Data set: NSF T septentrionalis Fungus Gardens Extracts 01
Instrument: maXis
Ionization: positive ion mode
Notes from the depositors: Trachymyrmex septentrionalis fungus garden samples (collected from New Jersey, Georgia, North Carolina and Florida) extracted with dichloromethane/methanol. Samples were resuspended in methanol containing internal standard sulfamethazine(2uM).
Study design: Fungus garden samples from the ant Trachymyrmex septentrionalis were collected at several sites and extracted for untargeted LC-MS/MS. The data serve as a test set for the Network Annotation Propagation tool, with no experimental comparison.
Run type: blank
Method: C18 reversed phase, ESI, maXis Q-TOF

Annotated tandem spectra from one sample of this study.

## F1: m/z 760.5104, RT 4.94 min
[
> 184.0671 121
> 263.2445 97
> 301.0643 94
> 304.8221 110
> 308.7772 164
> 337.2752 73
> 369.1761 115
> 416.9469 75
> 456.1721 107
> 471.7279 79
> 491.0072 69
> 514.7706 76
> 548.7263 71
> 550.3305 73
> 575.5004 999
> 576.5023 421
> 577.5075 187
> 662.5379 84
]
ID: Lipid: PS 34:2 (C40H74NO10P, [M+H]+).
Peaks: 662.5379 C40H72NO6+ (loss of H3PO4) | 575.5004 C37H67O4+

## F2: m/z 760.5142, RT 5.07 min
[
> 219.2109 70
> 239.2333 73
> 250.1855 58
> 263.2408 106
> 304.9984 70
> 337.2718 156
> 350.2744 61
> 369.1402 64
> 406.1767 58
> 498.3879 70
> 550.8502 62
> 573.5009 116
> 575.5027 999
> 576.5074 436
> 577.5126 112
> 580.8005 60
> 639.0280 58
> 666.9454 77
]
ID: [M+H]+ of PS 34:2, C40H74NO10P (rule-based lipid annotation).
Peaks: 575.5027 C37H67O4+ | 573.5009 C34H70O4P+ | 406.1767 C21H29NO5P+ | 337.2718 C21H37O3+ | 219.2109 C16H27+

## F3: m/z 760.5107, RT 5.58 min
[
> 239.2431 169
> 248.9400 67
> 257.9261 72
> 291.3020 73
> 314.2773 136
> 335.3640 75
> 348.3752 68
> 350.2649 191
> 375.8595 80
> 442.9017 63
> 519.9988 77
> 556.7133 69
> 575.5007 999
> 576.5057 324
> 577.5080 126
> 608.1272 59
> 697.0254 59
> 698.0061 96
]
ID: Level 3: PS 34:2 | C40H74NO10P | [M+H]+.
Peaks: 575.5007 C37H67O4+

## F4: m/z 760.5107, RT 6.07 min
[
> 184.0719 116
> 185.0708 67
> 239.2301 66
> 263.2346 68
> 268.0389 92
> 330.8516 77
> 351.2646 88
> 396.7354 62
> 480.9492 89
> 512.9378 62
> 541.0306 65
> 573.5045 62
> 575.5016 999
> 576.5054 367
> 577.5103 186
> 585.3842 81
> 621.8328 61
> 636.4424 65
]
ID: Fragments are those of a phosphatidylserine. Mass fits PS 34:2, C40H74NO10P, as [M+H]+.
Peaks: 575.5016 C37H67O4+ | 351.2646 C18H40O4P+

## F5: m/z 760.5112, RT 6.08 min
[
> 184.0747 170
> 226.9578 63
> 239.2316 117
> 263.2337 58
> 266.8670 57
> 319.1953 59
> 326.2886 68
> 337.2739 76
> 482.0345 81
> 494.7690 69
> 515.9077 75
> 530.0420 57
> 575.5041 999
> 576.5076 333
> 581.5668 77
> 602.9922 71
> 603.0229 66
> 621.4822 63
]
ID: PS 34:2, C40H74NO10P, [M+H]+; phosphatidylserine by its class-specific fragments.
Peaks: 621.4822 C34H70O7P+ | 575.5041 C37H67O4+ | 337.2739 C21H37O3+ | 226.9578 C4H4O9P+

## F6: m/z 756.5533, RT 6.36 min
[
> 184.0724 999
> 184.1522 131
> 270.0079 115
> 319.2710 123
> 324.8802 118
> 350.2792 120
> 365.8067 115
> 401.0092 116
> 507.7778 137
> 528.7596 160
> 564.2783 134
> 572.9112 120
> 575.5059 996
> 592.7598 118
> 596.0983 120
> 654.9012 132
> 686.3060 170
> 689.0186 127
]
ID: Level 3: PC 34:3 | C42H78NO8P | [M+H]+.
Peaks: 184.0724 C5H15NO4P+

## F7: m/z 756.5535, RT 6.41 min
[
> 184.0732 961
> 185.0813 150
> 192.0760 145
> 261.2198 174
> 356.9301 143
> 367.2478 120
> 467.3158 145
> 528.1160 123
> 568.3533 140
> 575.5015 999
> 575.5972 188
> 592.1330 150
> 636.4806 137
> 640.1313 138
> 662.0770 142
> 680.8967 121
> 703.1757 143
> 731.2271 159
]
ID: [M+H]+ of PC 34:3, C42H78NO8P (rule-based lipid annotation). Sum composition; the individual chains are not resolved.
Peaks: 575.5015 C37H67O4+ | 568.3533 C31H53O7P+• | 467.3158 C26H46NO4P+• | 367.2478 C21H35O5+ | 185.0813 C9H13O4+ | 184.0732 C5H15NO4P+

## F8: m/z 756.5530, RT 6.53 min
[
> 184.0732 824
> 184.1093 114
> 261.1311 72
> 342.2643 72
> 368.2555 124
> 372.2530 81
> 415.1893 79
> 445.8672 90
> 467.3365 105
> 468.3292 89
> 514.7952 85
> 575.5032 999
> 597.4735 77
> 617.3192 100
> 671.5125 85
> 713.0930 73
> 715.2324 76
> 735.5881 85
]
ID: phosphatidylcholine; PC 34:3; C42H78NO8P; [M+H]+.
Peaks: 575.5032 C37H67O4+ | 372.2530 C23H34NO3+ | 368.2555 C17H39NO5P+ | 342.2643 C19H36NO4+ | 184.1093 C6H19NO3P+ | 184.0732 C5H15NO4P+

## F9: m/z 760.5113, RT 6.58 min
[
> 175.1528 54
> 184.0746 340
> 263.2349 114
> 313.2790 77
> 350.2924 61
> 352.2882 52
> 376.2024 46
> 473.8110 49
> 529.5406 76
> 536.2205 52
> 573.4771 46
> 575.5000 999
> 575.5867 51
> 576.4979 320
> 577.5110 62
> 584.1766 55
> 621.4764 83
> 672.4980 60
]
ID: Fragments are those of a phosphatidylserine. Mass fits PS 34:2, C40H74NO10P, as [M+H]+.
Peaks: 672.4980 C37H71NO7P+ (loss of C3H4O3) | 576.4979 C36H66NO4+ | 376.2024 C21H31NO3P+

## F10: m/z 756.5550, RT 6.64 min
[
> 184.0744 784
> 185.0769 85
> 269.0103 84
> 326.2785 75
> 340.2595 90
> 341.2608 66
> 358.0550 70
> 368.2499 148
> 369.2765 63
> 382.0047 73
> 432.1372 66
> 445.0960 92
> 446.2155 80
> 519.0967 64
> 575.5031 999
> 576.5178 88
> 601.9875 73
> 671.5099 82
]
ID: Lipid: PC 34:3 (C42H78NO8P, [M+H]+).
Peaks: 575.5031 C37H67O4+ | 369.2765 C18H42O5P+ | 340.2595 C16H39NO4P+

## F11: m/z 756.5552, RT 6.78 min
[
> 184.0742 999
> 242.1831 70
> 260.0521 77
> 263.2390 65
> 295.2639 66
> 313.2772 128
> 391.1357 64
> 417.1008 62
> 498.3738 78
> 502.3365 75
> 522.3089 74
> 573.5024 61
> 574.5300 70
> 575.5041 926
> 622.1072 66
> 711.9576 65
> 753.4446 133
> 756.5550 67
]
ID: [M+H]+ of PC 34:3, C42H78NO8P (rule-based lipid annotation).
Peaks: 756.5550 precursor | 575.5041 C37H67O4+ | 574.5300 C34H73NO3P+ | 313.2772 C22H35N+• | 295.2639 C19H35O2+ | 260.0521 C6H15NO8P+

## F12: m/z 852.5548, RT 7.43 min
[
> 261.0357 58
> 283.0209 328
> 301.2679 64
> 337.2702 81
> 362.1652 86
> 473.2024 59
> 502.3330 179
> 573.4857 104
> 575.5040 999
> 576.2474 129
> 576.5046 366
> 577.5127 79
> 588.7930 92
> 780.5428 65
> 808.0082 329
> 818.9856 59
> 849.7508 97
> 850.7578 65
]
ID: Level 3: PI 34:2 | C43H79O13P | [M+NH4]+. Sum composition; the individual chains are not resolved.
Peaks: 575.5040 C37H67O4+ | 573.4857 C37H65O4+ | 283.0209 C8H12O9P+ | 261.0357 C6H14O9P+

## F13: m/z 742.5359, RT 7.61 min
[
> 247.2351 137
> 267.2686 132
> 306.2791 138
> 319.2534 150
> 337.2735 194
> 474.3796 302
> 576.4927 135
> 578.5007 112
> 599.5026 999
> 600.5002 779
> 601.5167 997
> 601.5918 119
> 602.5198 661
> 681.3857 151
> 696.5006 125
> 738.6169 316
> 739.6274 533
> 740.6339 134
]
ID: [M+H]+ of PE 36:3, C41H76NO8P (rule-based lipid annotation).
Peaks: 601.5167 C39H69O4+ | 600.5002 C38H66NO4+ | 599.5026 C39H67O4+ | 337.2735 C21H37O3+ | 306.2791 C20H36NO+ | 267.2686 C18H35O+

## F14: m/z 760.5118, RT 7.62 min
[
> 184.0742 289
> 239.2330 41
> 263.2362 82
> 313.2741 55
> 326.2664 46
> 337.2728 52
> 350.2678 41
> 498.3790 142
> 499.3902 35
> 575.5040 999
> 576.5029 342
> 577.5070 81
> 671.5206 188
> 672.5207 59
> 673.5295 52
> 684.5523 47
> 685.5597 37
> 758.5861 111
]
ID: phosphatidylserine; PS 34:2; C40H74NO10P; [M+H]+.
Peaks: 575.5040 C37H67O4+ | 498.3790 C28H52NO6+ | 350.2678 C21H36NO3+ | 337.2728 C21H37O3+ | 313.2741 C19H37O3+ | 263.2362 C18H31O+

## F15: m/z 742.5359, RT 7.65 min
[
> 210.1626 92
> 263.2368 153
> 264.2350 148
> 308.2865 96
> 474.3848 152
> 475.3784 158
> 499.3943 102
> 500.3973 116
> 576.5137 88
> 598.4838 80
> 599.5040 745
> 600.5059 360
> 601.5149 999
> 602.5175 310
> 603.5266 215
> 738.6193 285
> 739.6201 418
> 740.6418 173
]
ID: Level 3: PE 36:3 | C41H76NO8P | [M+H]+. Sum composition; the individual chains are not resolved.
Peaks: 599.5040 C39H67O4+ | 598.4838 C38H64NO4+ | 475.3784 C30H51O4+ | 263.2368 C18H31O+

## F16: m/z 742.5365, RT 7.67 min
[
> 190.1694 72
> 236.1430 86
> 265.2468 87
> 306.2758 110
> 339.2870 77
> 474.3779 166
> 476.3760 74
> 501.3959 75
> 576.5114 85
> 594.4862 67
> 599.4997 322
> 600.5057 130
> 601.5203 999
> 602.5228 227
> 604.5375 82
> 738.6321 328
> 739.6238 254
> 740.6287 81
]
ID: PE 36:3, C41H76NO8P, [M+H]+; phosphatidylethanolamine by its class-specific fragments.
Peaks: 601.5203 C39H69O4+ | 236.1430 C17H18N+

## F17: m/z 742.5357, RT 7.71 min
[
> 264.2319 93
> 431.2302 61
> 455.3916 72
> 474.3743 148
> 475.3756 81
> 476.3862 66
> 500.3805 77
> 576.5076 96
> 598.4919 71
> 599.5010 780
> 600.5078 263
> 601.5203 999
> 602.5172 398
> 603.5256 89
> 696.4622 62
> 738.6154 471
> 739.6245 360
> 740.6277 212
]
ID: phosphatidylethanolamine; PE 36:3; C41H76NO8P; [M+H]+.
Peaks: 601.5203 C39H69O4+ | 600.5078 C39H68O4+• | 599.5010 C39H67O4+ | 476.3862 C26H55NO4P+ | 475.3756 C30H51O4+ | 264.2319 C17H30NO+

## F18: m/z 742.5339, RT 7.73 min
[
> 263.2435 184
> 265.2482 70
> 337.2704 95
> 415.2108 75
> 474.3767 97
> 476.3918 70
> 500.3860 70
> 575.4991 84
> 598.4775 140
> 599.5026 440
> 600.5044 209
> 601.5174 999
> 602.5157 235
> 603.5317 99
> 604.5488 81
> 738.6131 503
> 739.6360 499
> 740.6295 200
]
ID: Lipid: PE 36:3 (C41H76NO8P, [M+H]+).
Peaks: 603.5317 C39H71O4+ | 602.5157 C38H68NO4+ | 601.5174 C39H69O4+ | 599.5026 C39H67O4+ | 598.4775 C31H69NO7P+ | 500.3860 C28H55NO4P+

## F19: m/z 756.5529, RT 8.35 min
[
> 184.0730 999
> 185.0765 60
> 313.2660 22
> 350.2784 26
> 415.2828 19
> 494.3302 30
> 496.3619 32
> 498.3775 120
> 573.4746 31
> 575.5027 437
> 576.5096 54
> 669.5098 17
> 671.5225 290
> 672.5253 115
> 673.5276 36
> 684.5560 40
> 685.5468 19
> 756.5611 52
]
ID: Fragments are those of a phosphatidylcholine. Mass fits PC 34:3, C42H78NO8P, as [M+H]+.
Peaks: 756.5611 precursor | 576.5096 C33H71NO4P+ | 575.5027 C37H67O4+ | 184.0730 C5H15NO4P+

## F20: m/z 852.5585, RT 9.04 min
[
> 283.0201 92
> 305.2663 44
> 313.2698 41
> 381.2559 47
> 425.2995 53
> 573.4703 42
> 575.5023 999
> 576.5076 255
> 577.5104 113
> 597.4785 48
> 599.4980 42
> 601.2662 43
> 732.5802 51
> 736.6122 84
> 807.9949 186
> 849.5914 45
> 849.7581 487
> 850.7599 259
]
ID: Fragments are those of a phosphatidylinositol. Mass fits PI 34:2, C43H79O13P, as [M+NH4]+.
Peaks: 575.5023 C37H67O4+ | 573.4703 C33H65O7+ | 283.0201 C8H12O9P+

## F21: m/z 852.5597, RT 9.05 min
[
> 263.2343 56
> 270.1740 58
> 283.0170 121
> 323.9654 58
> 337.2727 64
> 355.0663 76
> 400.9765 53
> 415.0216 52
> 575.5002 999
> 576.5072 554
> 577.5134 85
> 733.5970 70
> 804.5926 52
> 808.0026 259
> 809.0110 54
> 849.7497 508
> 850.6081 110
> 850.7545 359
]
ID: Fragments are those of a phosphatidylinositol. Mass fits PI 34:2, C43H79O13P, as [M+NH4]+.
Peaks: 575.5002 C37H67O4+ | 337.2727 C21H37O3+

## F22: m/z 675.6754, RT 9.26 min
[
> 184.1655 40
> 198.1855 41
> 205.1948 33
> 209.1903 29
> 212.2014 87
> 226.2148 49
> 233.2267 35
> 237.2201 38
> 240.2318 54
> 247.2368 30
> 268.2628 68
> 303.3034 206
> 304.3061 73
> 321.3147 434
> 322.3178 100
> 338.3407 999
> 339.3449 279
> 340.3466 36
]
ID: Ion formula C44H87N2O2+; adduct and structure open. Class: Fatty Acyls.
Peaks: 338.3407 C22H44NO+ | 321.3147 C22H41O+ | 303.3034 C22H39+ | 268.2628 C17H34NO+ | 240.2318 C15H30NO+ | 212.2014 C13H26NO+ | 198.1855 C12H24NO+

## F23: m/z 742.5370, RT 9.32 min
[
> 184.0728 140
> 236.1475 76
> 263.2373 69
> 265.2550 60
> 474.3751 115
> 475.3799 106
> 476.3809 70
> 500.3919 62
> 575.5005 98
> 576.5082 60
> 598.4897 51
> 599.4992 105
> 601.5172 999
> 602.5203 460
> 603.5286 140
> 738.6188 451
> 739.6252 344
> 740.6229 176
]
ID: Ion formula C41H77NO8P+; adduct and structure open. Class: Glycerophospholipids.
Peaks: 601.5172 C39H69O4+ | 576.5082 C33H71NO4P+ | 575.5005 C37H67O4+ | 475.3799 C30H51O4+ | 263.2373 C18H31O+ | 184.0728 C5H15NO4P+

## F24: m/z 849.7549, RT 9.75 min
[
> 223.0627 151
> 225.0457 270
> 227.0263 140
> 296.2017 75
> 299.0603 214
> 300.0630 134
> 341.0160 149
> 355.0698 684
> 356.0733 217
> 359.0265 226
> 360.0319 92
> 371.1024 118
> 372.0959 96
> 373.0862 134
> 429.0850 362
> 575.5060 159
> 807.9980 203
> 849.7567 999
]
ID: No confident match or formula.

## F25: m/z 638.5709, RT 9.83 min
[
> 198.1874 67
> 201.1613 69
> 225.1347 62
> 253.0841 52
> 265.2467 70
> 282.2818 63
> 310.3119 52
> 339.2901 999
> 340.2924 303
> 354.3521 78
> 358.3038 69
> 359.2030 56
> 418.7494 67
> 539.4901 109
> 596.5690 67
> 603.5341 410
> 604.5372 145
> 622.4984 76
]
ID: [M+NH4]+ of DG 18:1_18:1, C39H72O5 (rule-based lipid annotation).
Peaks: 603.5341 C39H71O4+ (loss of H2O + NH3) | 339.2901 C21H39O3+

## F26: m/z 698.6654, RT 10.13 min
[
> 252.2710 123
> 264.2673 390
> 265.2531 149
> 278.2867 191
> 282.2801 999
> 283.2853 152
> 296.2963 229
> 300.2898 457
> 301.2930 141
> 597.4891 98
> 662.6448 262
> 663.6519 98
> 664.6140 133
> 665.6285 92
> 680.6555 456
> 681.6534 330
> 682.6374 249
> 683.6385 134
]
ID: Ion C43H88NO5+, likely [M+H]+ of C43H87NO5; structure open.
Peaks: 680.6555 C43H86NO4+ (loss of H2O) | 662.6448 C43H84NO3+ (loss of 2 H2O) | 300.2898 C18H38NO2+ | 282.2801 C18H36NO+ | 265.2531 C18H33O+ | 264.2673 C18H34N+

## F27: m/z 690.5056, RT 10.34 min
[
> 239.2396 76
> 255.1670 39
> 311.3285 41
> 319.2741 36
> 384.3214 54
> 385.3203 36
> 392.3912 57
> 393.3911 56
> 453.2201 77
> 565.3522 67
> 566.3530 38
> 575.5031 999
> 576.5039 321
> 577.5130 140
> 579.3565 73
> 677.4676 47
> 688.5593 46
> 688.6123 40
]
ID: Ion formula C37H73NO8P+; adduct and structure open. Class: Glycerophospholipids.

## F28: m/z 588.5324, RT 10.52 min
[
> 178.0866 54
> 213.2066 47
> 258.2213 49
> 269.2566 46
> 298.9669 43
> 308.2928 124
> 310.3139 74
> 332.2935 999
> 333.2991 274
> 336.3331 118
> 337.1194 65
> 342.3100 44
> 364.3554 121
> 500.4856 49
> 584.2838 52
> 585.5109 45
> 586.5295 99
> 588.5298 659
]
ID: Ion C36H71NNaO3+, likely [M+Na]+ of C36H71NO3; structure open. This ion alone may not settle the call.
Peaks: 588.5298 precursor | 332.2935 C20H39NNaO+ | 308.2928 C18H39NNaO+ | 258.2213 C18H28N+

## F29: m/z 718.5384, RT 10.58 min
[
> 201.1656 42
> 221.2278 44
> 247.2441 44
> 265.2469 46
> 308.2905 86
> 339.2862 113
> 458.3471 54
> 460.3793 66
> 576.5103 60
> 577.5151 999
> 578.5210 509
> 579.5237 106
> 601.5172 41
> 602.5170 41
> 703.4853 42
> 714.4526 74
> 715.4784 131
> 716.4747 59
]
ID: Fragments are those of a phosphatidylethanolamine. Mass fits PE 34:1, C39H76NO8P, as [M+H]+.
Peaks: 576.5103 C33H71NO4P+
